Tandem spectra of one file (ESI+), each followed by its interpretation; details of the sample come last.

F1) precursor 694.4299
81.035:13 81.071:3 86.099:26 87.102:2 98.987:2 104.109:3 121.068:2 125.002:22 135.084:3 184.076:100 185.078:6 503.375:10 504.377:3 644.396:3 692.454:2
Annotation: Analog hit: PC 28:3;O3 | [M+H]+ | delta -26.0157 | -C2H2. (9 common, 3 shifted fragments) Formula C34H64NO11P, [M+H]+. The link is tentative. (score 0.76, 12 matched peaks). Elutes at 3.4 min.
Peak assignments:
- m/z 81.071 C6H9+
- m/z 184.076 C12H10NO+

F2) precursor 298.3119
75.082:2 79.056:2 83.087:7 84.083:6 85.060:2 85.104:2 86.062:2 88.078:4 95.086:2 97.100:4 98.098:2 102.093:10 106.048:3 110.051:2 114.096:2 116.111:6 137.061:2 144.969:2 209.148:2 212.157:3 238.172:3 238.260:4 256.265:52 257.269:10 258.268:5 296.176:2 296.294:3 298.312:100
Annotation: Ion C19H40NO+, likely [M+H]+ of C19H39NO; structure open. Elutes at 4.3 min.
Ranked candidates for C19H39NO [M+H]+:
- Hexadecanoic acid propylamide, CCCCCCCCCCCCCCCC(=O)NCCC (0.21)
- Palmitoylisopropylamide, CCCCCCCCCCCCCCCC(=O)NC(C)C (0.03)
- something else (0.76)
Peak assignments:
- m/z 83.087 C6H11+
- m/z 84.083 C5H10N+
- m/z 97.100 C7H13+
- m/z 102.093 C5H12NO+
- m/z 256.265 C16H34NO+ loss of C3H6
- m/z 298.312 precursor

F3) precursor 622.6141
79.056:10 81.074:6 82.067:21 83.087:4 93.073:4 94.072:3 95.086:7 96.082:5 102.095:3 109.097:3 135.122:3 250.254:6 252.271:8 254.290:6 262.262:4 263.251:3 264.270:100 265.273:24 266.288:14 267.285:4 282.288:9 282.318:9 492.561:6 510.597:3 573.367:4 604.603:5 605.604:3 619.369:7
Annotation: Ion C40H80NO3+, likely [M+H]+ of C40H79NO3; structure open. Class: Sphingolipids. Elutes at 7.8 min.
Peak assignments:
- m/z 79.056 C6H7+
- m/z 83.087 C6H11+
- m/z 95.086 C7H11+
- m/z 96.082 C6H10N+
- m/z 250.254 C17H32N+
- m/z 252.271 C17H34N+
- m/z 264.270 C18H34N+
- m/z 282.318 C19H40N+
- m/z 604.603 C40H78NO2+ loss of H2O

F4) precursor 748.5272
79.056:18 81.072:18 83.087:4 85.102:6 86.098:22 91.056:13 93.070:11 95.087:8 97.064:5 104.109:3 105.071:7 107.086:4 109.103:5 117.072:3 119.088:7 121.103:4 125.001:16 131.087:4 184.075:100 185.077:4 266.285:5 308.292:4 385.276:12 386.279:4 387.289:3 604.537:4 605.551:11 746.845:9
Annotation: Tentative composition C43H75NO7P+. Class: Glycerophospholipids. Elutes at 8.6 min.
Peak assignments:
- m/z 85.102 C6H13+
- m/z 86.098 C5H12N+
- m/z 93.070 C7H9+
- m/z 95.087 C7H11+
- m/z 97.064 C6H9O+
- m/z 105.071 C8H9+
- m/z 107.086 C8H11+
- m/z 109.103 C8H13+
- m/z 266.285 C18H36N+
- m/z 605.551 C39H73O4+

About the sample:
Organism: Mus musculus
Mass spectrometer: maXis
Material: heart tissue
Health: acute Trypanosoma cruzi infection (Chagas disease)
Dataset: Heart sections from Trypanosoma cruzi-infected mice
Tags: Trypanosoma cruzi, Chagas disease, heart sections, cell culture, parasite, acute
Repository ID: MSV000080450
